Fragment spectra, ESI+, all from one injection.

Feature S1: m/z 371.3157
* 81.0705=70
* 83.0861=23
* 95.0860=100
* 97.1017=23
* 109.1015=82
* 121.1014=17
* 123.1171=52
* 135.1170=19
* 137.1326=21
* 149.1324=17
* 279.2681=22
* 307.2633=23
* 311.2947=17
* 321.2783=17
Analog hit: MG 18:2 | [M+H]+ | delta +16.0313 | +CH4. Formula C22H42O4, [M+H]+. The formula is firmer than the structure. Retention time: 700 s.
Assigned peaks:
m/z 149.1324 C11H17+
m/z 137.1326 C10H17+
m/z 109.1015 C8H13+
m/z 97.1017 C7H13+
m/z 95.0860 C7H11+
m/z 83.0861 C6H11+
m/z 81.0705 C6H9+

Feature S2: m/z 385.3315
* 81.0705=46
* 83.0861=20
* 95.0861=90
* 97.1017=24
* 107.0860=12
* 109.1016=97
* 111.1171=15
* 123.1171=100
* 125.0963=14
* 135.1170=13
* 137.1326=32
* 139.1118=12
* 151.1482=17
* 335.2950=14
C23H45O4+; most likely C23H44O4 as [M+H]+. No structure assigned. Confidence 0.92. Retention time: 700 s.
Assigned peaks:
m/z 335.2950 C22H39O2+ (CH6O2 lost)
m/z 151.1482 C11H19+
m/z 139.1118 C9H15O+
m/z 137.1326 C10H17+
m/z 111.1171 C8H15+
m/z 109.1016 C8H13+
m/z 107.0860 C8H11+
m/z 97.1017 C7H13+
m/z 95.0861 C7H11+
m/z 83.0861 C6H11+
m/z 81.0705 C6H9+

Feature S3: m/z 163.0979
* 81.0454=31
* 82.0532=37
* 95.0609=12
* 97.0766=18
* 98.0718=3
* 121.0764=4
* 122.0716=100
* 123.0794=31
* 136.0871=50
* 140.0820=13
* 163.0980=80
Ion formula C8H11N4+; adduct and structure open. Confidence 1.00. Retention time: 701 s.
Assigned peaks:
m/z 163.0980 C8H11N4+ (precursor)
m/z 136.0871 C7H10N3+ (HCN lost)
m/z 122.0716 C6H8N3+ (C2H3N lost)
m/z 121.0764 C7H9N2+ (CH2N2 lost)
m/z 97.0766 C5H9N2+ (C3H2N2 lost)
m/z 95.0609 C5H7N2+ (C3H4N2 lost)
m/z 81.0454 C4H5N2+ (C4H6N2 lost)

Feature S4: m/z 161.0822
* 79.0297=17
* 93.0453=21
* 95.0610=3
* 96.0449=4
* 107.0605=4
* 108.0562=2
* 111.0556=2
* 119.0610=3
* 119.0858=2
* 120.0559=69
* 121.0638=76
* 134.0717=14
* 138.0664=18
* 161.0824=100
Ion formula C8H9N4+; adduct and structure open. Confidence 1.00. Retention time: 701 s.
Assigned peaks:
m/z 161.0824 C8H9N4+ (precursor)
m/z 134.0717 C7H8N3+ (HCN lost)
m/z 121.0638 C6H7N3+•
m/z 120.0559 C6H6N3+ (C2H3N lost)
m/z 107.0605 C6H7N2+ (C2H2N2 lost)
m/z 95.0610 C5H7N2+ (C3H2N2 lost)
m/z 93.0453 C5H5N2+ (C3H4N2 lost)
m/z 79.0297 C4H3N2+ (C4H6N2 lost)

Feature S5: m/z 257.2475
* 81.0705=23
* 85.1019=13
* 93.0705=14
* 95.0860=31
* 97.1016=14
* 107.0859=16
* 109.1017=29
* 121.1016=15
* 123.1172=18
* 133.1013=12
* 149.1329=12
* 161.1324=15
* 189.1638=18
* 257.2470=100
Ion formula C16H33O2+; adduct and structure open. Confidence 1.00. Retention time: 702 s.
Assigned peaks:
m/z 257.2470 C16H33O2+ (precursor)
m/z 109.1017 C8H13+
m/z 107.0859 C8H11+
m/z 97.1016 C7H13+
m/z 95.0860 C7H11+
m/z 93.0705 C7H9+
m/z 85.1019 C6H13+
m/z 81.0705 C6H9+

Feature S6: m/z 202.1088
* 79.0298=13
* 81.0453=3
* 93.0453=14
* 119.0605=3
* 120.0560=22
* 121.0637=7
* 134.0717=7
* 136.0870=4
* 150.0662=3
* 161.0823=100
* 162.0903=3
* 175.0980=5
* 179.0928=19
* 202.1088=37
Ion formula C10H12N5+; adduct and structure open. Confidence 0.99. Retention time: 702 s.
Assigned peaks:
m/z 202.1088 C10H12N5+ (precursor)
m/z 175.0980 C9H11N4+ (HCN lost)
m/z 161.0823 C8H9N4+ (C2H3N lost)
m/z 134.0717 C7H8N3+ (C3H4N2 lost)
m/z 120.0560 C6H6N3+ (C4H6N2 lost)
m/z 93.0453 C5H5N2+
m/z 79.0298 C4H3N2+

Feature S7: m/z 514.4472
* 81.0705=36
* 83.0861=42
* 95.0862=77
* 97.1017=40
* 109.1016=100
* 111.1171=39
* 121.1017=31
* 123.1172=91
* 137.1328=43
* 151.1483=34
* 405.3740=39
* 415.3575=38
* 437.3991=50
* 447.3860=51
Level 4: C30H60NO5+. Retention time: 703 s.
Assigned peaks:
m/z 447.3860 C29H51O3+ (CH9NO2 lost)
m/z 437.3991 C28H53O3+ (C2H7NO2 lost)
m/z 415.3575 C28H47O2+ (C2H13NO3 lost)
m/z 405.3740 C27H49O2+
m/z 151.1483 C11H19+
m/z 137.1328 C10H17+
m/z 111.1171 C8H15+
m/z 109.1016 C8H13+
m/z 97.1017 C7H13+
m/z 95.0862 C7H11+
m/z 83.0861 C6H11+
m/z 81.0705 C6H9+

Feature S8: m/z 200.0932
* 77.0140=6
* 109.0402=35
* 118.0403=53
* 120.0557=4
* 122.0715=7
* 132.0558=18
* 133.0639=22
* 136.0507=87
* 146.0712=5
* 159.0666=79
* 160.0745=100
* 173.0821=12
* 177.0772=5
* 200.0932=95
Ion formula C10H10N5+; adduct and structure open. Confidence 0.93. Retention time: 704 s.
Assigned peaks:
m/z 200.0932 C10H10N5+ (precursor)
m/z 173.0821 C9H9N4+ (HCN lost)
m/z 160.0745 C8H8N4+•
m/z 159.0666 C8H7N4+ (C2H3N lost)
m/z 146.0712 C8H8N3+ (C2H2N2 lost)
m/z 133.0639 C7H7N3+•
m/z 132.0558 C7H6N3+ (C3H4N2 lost)
m/z 122.0715 C6H8N3+ (C4H2N2 lost)
m/z 120.0557 C6H6N3+ (C4H4N2 lost)
m/z 118.0403 C6H4N3+ (C4H6N2 lost)
m/z 77.0140 C4HN2+

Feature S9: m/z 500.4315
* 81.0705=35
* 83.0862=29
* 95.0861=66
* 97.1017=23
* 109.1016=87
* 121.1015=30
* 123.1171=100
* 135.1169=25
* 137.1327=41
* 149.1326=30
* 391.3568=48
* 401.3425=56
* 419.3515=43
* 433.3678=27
C29H58NO5+; most likely C29H54O5 as [M+NH4]+. No structure assigned. Confidence 0.97. Retention time: 704 s.
Assigned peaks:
m/z 433.3678 C28H49O3+ (CH9NO2 lost)
m/z 401.3425 C27H45O2+ (C2H13NO3 lost)
m/z 149.1326 C11H17+
m/z 137.1327 C10H17+
m/z 109.1016 C8H13+
m/z 97.1017 C7H13+
m/z 95.0861 C7H11+
m/z 83.0862 C6H11+
m/z 81.0705 C6H9+

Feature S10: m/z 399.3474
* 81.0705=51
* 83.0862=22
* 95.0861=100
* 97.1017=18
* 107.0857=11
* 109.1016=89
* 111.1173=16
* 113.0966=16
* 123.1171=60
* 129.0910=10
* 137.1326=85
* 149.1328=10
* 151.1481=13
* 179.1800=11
C24H47O4+; most likely C24H46O4 as [M+H]+. No structure assigned. Confidence 0.90. Retention time: 705 s.
Assigned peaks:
m/z 179.1800 C13H23+
m/z 151.1481 C11H19+
m/z 149.1328 C11H17+
m/z 137.1326 C10H17+
m/z 129.0910 C7H13O2+
m/z 113.0966 C7H13O+
m/z 111.1173 C8H15+
m/z 109.1016 C8H13+
m/z 107.0857 C8H11+
m/z 97.1017 C7H13+
m/z 95.0861 C7H11+
m/z 83.0862 C6H11+
m/z 81.0705 C6H9+

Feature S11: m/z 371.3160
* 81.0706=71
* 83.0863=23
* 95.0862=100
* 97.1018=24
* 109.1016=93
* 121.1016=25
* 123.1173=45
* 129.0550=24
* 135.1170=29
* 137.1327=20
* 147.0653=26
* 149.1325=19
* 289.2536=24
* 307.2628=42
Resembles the [M+H]+ spectrum of MG 18:2 (m/z 355.2843); the precursor differs by +CH4. Likely C22H42O4, observed as [M+H]+. The link is tentative. Retention time: 705 s.
Assigned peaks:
m/z 149.1325 C11H17+
m/z 137.1327 C10H17+
m/z 109.1016 C8H13+
m/z 97.1018 C7H13+
m/z 95.0862 C7H11+
m/z 83.0863 C6H11+
m/z 81.0706 C6H9+

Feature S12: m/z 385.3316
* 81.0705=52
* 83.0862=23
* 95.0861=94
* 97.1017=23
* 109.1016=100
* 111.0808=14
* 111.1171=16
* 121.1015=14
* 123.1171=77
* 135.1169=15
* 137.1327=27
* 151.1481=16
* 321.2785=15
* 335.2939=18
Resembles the [M+H]+ spectrum of MG 18:2 (m/z 355.2843); the precursor differs by +C2H6. Formula C23H44O4, [M+H]+. The link is tentative. Retention time: 706 s.
Assigned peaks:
m/z 151.1481 C11H19+
m/z 137.1327 C10H17+
m/z 111.1171 C8H15+
m/z 111.0808 C7H11O+
m/z 109.1016 C8H13+
m/z 97.1017 C7H13+
m/z 95.0861 C7H11+
m/z 83.0862 C6H11+
m/z 81.0705 C6H9+

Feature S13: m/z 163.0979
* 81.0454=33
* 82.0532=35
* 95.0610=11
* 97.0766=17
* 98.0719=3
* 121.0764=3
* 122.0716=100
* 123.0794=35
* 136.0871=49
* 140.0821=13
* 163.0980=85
Ion formula C8H11N4+; adduct and structure open. Confidence 1.00. Retention time: 706 s.
Assigned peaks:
m/z 163.0980 C8H11N4+ (precursor)
m/z 136.0871 C7H10N3+ (HCN lost)
m/z 122.0716 C6H8N3+ (C2H3N lost)
m/z 97.0766 C5H9N2+ (C3H2N2 lost)
m/z 95.0610 C5H7N2+ (C3H4N2 lost)
m/z 81.0454 C4H5N2+ (C4H6N2 lost)

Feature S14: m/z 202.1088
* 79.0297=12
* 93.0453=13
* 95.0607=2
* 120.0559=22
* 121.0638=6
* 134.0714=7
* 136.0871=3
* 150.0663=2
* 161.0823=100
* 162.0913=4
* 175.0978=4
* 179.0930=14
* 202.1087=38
Ion formula C10H12N5+; adduct and structure open. Confidence 0.99. Retention time: 707 s.
Assigned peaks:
m/z 202.1087 C10H12N5+ (precursor)
m/z 175.0978 C9H11N4+ (HCN lost)
m/z 161.0823 C8H9N4+ (C2H3N lost)
m/z 134.0714 C7H8N3+ (C3H4N2 lost)
m/z 120.0559 C6H6N3+ (C4H6N2 lost)
m/z 93.0453 C5H5N2+
m/z 79.0297 C4H3N2+

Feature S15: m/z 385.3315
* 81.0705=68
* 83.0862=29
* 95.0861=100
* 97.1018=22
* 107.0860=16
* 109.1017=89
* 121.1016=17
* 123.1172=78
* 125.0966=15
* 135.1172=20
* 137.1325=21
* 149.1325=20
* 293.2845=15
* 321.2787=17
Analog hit: MG 18:2 | [M+H]+ | delta +30.0470 | +C2H6. So [M+H]+ of C23H44O4. The link is tentative. Retention time: 711 s.
Assigned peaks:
m/z 293.2845 C20H37O+ (C3H8O3 lost)
m/z 149.1325 C11H17+
m/z 137.1325 C10H17+
m/z 109.1017 C8H13+
m/z 107.0860 C8H11+
m/z 97.1018 C7H13+
m/z 95.0861 C7H11+
m/z 83.0862 C6H11+
m/z 81.0705 C6H9+

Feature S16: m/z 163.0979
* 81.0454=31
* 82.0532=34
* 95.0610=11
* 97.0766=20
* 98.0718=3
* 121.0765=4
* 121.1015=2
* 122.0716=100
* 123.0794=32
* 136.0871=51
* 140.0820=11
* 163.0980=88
Ion formula C8H11N4+; adduct and structure open. Confidence 1.00. Retention time: 711 s.
Assigned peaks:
m/z 163.0980 C8H11N4+ (precursor)
m/z 136.0871 C7H10N3+ (HCN lost)
m/z 122.0716 C6H8N3+ (C2H3N lost)
m/z 121.0765 C7H9N2+ (CH2N2 lost)
m/z 97.0766 C5H9N2+ (C3H2N2 lost)
m/z 95.0610 C5H7N2+ (C3H4N2 lost)
m/z 81.0454 C4H5N2+ (C4H6N2 lost)

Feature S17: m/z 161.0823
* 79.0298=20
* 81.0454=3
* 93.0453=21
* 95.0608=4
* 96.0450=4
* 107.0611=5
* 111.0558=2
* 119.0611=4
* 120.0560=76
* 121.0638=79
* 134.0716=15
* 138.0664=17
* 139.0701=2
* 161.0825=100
Ion formula C8H9N4+; adduct and structure open. Confidence 1.00. Retention time: 712 s.
Assigned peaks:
m/z 161.0825 C8H9N4+ (precursor)
m/z 134.0716 C7H8N3+ (HCN lost)
m/z 121.0638 C6H7N3+•
m/z 120.0560 C6H6N3+ (C2H3N lost)
m/z 119.0611 C7H7N2+ (CH2N2 lost)
m/z 107.0611 C6H7N2+ (C2H2N2 lost)
m/z 95.0608 C5H7N2+ (C3H2N2 lost)
m/z 93.0453 C5H5N2+ (C3H4N2 lost)
m/z 79.0298 C4H3N2+ (C4H6N2 lost)

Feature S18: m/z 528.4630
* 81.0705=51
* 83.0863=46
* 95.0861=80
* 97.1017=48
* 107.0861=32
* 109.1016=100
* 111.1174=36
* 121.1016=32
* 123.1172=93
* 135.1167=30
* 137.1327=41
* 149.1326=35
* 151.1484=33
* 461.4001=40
Ion formula C31H62NO5+; adduct and structure open. Confidence 0.98. Retention time: 712 s.
Assigned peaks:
m/z 461.4001 C30H53O3+ (CH9NO2 lost)
m/z 151.1484 C11H19+
m/z 149.1326 C11H17+
m/z 137.1327 C10H17+
m/z 111.1174 C8H15+
m/z 109.1016 C8H13+
m/z 107.0861 C8H11+
m/z 97.1017 C7H13+
m/z 95.0861 C7H11+
m/z 83.0863 C6H11+
m/z 81.0705 C6H9+

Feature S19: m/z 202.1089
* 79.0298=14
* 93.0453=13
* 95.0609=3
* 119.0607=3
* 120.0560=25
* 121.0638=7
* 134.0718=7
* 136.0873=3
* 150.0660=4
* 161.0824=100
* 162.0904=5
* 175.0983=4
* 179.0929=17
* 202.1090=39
Ion formula C10H12N5+; adduct and structure open. Confidence 0.99. Retention time: 713 s.
Assigned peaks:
m/z 202.1090 C10H12N5+ (precursor)
m/z 175.0983 C9H11N4+ (HCN lost)
m/z 161.0824 C8H9N4+ (C2H3N lost)
m/z 134.0718 C7H8N3+ (C3H4N2 lost)
m/z 120.0560 C6H6N3+ (C4H6N2 lost)
m/z 93.0453 C5H5N2+
m/z 79.0298 C4H3N2+

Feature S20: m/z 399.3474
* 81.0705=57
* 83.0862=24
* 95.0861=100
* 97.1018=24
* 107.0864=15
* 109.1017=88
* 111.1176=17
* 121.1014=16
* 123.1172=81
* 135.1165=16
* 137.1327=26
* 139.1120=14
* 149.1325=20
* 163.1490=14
C24H47O4+; most likely C24H46O4 as [M+H]+. No structure assigned. Confidence 0.93. Retention time: 715 s.
Assigned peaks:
m/z 163.1490 C12H19+
m/z 149.1325 C11H17+
m/z 139.1120 C9H15O+
m/z 137.1327 C10H17+
m/z 111.1176 C8H15+
m/z 109.1017 C8H13+
m/z 107.0864 C8H11+
m/z 97.1018 C7H13+
m/z 95.0861 C7H11+
m/z 83.0862 C6H11+
m/z 81.0705 C6H9+

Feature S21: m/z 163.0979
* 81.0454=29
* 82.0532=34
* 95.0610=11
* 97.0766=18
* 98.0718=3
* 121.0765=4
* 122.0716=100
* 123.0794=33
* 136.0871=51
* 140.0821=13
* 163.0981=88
Ion formula C8H11N4+; adduct and structure open. Confidence 1.00. Retention time: 717 s.
Assigned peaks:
m/z 163.0981 C8H11N4+ (precursor)
m/z 136.0871 C7H10N3+ (HCN lost)
m/z 122.0716 C6H8N3+ (C2H3N lost)
m/z 121.0765 C7H9N2+ (CH2N2 lost)
m/z 97.0766 C5H9N2+ (C3H2N2 lost)
m/z 95.0610 C5H7N2+ (C3H4N2 lost)
m/z 81.0454 C4H5N2+ (C4H6N2 lost)

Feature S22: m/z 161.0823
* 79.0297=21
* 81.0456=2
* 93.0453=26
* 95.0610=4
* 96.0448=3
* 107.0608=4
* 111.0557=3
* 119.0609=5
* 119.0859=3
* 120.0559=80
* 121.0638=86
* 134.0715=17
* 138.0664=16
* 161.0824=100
Ion formula C8H9N4+; adduct and structure open. Confidence 1.00. Retention time: 717 s.
Assigned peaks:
m/z 161.0824 C8H9N4+ (precursor)
m/z 134.0715 C7H8N3+ (HCN lost)
m/z 121.0638 C6H7N3+•
m/z 120.0559 C6H6N3+ (C2H3N lost)
m/z 119.0609 C7H7N2+ (CH2N2 lost)
m/z 107.0608 C6H7N2+ (C2H2N2 lost)
m/z 95.0610 C5H7N2+ (C3H2N2 lost)
m/z 93.0453 C5H5N2+ (C3H4N2 lost)
m/z 79.0297 C4H3N2+ (C4H6N2 lost)

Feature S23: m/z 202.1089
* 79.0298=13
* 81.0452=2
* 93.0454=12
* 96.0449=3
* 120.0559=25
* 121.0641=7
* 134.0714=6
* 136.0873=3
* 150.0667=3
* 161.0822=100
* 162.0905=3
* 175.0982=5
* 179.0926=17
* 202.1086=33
Ion formula C10H12N5+; adduct and structure open. Confidence 0.99. Retention time: 719 s.
Assigned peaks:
m/z 202.1086 C10H12N5+ (precursor)
m/z 175.0982 C9H11N4+ (HCN lost)
m/z 161.0822 C8H9N4+ (C2H3N lost)
m/z 134.0714 C7H8N3+ (C3H4N2 lost)
m/z 120.0559 C6H6N3+ (C4H6N2 lost)
m/z 93.0454 C5H5N2+
m/z 79.0298 C4H3N2+

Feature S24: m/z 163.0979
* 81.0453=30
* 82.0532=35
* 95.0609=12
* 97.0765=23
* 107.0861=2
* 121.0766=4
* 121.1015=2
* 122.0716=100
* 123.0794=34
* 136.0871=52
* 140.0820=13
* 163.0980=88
Ion formula C8H11N4+; adduct and structure open. Confidence 1.00. Retention time: 722 s.
Assigned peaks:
m/z 163.0980 C8H11N4+ (precursor)
m/z 136.0871 C7H10N3+ (HCN lost)
m/z 122.0716 C6H8N3+ (C2H3N lost)
m/z 121.0766 C7H9N2+ (CH2N2 lost)
m/z 97.0765 C5H9N2+ (C3H2N2 lost)
m/z 95.0609 C5H7N2+ (C3H4N2 lost)
m/z 81.0453 C4H5N2+ (C4H6N2 lost)

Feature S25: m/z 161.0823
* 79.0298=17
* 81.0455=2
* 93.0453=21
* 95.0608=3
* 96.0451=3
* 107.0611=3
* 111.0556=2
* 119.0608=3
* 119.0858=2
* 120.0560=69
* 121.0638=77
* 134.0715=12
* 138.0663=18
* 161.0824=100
Ion formula C8H9N4+; adduct and structure open. Confidence 1.00. Retention time: 723 s.
Assigned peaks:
m/z 161.0824 C8H9N4+ (precursor)
m/z 134.0715 C7H8N3+ (HCN lost)
m/z 121.0638 C6H7N3+•
m/z 120.0560 C6H6N3+ (C2H3N lost)
m/z 95.0608 C5H7N2+ (C3H2N2 lost)
m/z 93.0453 C5H5N2+ (C3H4N2 lost)
m/z 79.0298 C4H3N2+ (C4H6N2 lost)

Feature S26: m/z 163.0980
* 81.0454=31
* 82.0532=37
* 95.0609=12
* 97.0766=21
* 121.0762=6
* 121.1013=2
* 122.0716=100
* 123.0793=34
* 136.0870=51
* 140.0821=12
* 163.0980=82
Ion formula C8H11N4+; adduct and structure open. Confidence 1.00. Retention time: 727 s.
Assigned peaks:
m/z 163.0980 C8H11N4+ (precursor)
m/z 136.0870 C7H10N3+ (HCN lost)
m/z 122.0716 C6H8N3+ (C2H3N lost)
m/z 121.0762 C7H9N2+ (CH2N2 lost)
m/z 97.0766 C5H9N2+ (C3H2N2 lost)
m/z 95.0609 C5H7N2+ (C3H4N2 lost)
m/z 81.0454 C4H5N2+ (C4H6N2 lost)

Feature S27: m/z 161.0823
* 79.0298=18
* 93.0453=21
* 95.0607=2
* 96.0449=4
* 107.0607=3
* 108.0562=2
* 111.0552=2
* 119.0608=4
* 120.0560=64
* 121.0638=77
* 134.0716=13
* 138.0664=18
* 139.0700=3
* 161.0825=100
Ion formula C8H9N4+; adduct and structure open. Confidence 1.00. Retention time: 728 s.
Assigned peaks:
m/z 161.0825 C8H9N4+ (precursor)
m/z 134.0716 C7H8N3+ (HCN lost)
m/z 121.0638 C6H7N3+•
m/z 120.0560 C6H6N3+ (C2H3N lost)
m/z 119.0608 C7H7N2+ (CH2N2 lost)
m/z 107.0607 C6H7N2+ (C2H2N2 lost)
m/z 93.0453 C5H5N2+ (C3H4N2 lost)
m/z 79.0298 C4H3N2+ (C4H6N2 lost)

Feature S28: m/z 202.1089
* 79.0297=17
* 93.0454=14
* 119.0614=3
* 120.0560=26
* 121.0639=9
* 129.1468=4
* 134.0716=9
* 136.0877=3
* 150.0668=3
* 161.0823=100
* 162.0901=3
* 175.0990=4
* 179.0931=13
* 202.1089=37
Ion formula C10H12N5+; adduct and structure open. Confidence 1.00. Retention time: 729 s.
Assigned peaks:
m/z 202.1089 C10H12N5+ (precursor)
m/z 161.0823 C8H9N4+ (C2H3N lost)
m/z 134.0716 C7H8N3+ (C3H4N2 lost)
m/z 120.0560 C6H6N3+ (C4H6N2 lost)
m/z 93.0454 C5H5N2+
m/z 79.0297 C4H3N2+

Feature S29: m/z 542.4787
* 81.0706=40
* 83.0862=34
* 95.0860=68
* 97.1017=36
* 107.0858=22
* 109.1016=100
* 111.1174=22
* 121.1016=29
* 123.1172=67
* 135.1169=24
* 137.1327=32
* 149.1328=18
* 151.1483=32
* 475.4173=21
C32H64NO5+; most likely C32H60O5 as [M+NH4]+. No structure assigned. Confidence 0.94. Retention time: 732 s.
Assigned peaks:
m/z 475.4173 C31H55O3+ (CH9NO2 lost)
m/z 151.1483 C11H19+
m/z 149.1328 C11H17+
m/z 137.1327 C10H17+
m/z 111.1174 C8H15+
m/z 109.1016 C8H13+
m/z 107.0858 C8H11+
m/z 97.1017 C7H13+
m/z 95.0860 C7H11+
m/z 83.0862 C6H11+
m/z 81.0706 C6H9+

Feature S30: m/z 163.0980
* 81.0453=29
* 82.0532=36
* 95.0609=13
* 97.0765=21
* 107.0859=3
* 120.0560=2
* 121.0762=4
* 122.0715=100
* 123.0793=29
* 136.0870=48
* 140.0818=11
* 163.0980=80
Ion formula C8H11N4+; adduct and structure open. Confidence 1.00. Retention time: 732 s.
Assigned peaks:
m/z 163.0980 C8H11N4+ (precursor)
m/z 136.0870 C7H10N3+ (HCN lost)
m/z 122.0715 C6H8N3+ (C2H3N lost)
m/z 97.0765 C5H9N2+ (C3H2N2 lost)
m/z 95.0609 C5H7N2+ (C3H4N2 lost)
m/z 81.0453 C4H5N2+ (C4H6N2 lost)

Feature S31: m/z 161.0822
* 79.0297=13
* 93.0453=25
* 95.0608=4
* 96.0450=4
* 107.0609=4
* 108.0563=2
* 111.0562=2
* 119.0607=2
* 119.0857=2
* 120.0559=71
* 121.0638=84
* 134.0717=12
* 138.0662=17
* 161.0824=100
Ion formula C8H9N4+; adduct and structure open. Confidence 1.00. Retention time: 734 s.
Assigned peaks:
m/z 161.0824 C8H9N4+ (precursor)
m/z 134.0717 C7H8N3+ (HCN lost)
m/z 121.0638 C6H7N3+•
m/z 120.0559 C6H6N3+ (C2H3N lost)
m/z 107.0609 C6H7N2+ (C2H2N2 lost)
m/z 95.0608 C5H7N2+ (C3H2N2 lost)
m/z 93.0453 C5H5N2+ (C3H4N2 lost)
m/z 79.0297 C4H3N2+ (C4H6N2 lost)

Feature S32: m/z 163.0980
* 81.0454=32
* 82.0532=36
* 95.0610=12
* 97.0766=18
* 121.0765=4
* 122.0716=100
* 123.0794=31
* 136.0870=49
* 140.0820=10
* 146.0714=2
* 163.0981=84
Ion formula C8H11N4+; adduct and structure open. Confidence 1.00. Retention time: 738 s.
Assigned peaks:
m/z 163.0981 C8H11N4+ (precursor)
m/z 136.0870 C7H10N3+ (HCN lost)
m/z 122.0716 C6H8N3+ (C2H3N lost)
m/z 97.0766 C5H9N2+ (C3H2N2 lost)
m/z 95.0610 C5H7N2+ (C3H4N2 lost)
m/z 81.0454 C4H5N2+ (C4H6N2 lost)

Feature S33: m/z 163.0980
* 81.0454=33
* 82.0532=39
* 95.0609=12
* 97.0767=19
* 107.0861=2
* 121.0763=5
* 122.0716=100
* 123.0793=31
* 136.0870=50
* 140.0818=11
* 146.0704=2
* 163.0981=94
Ion formula C8H11N4+; adduct and structure open. Confidence 1.00. Retention time: 743 s.
Assigned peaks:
m/z 163.0981 C8H11N4+ (precursor)
m/z 136.0870 C7H10N3+ (HCN lost)
m/z 122.0716 C6H8N3+ (C2H3N lost)
m/z 121.0763 C7H9N2+ (CH2N2 lost)
m/z 97.0767 C5H9N2+ (C3H2N2 lost)
m/z 95.0609 C5H7N2+ (C3H4N2 lost)
m/z 81.0454 C4H5N2+ (C4H6N2 lost)

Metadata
Source given for the study: environmental samples
Instrument: Q Exactive
Extract: solid-phase extraction, PPL cartridge
Setting: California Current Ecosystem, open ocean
Material: seawater dissolved organic matter
Title: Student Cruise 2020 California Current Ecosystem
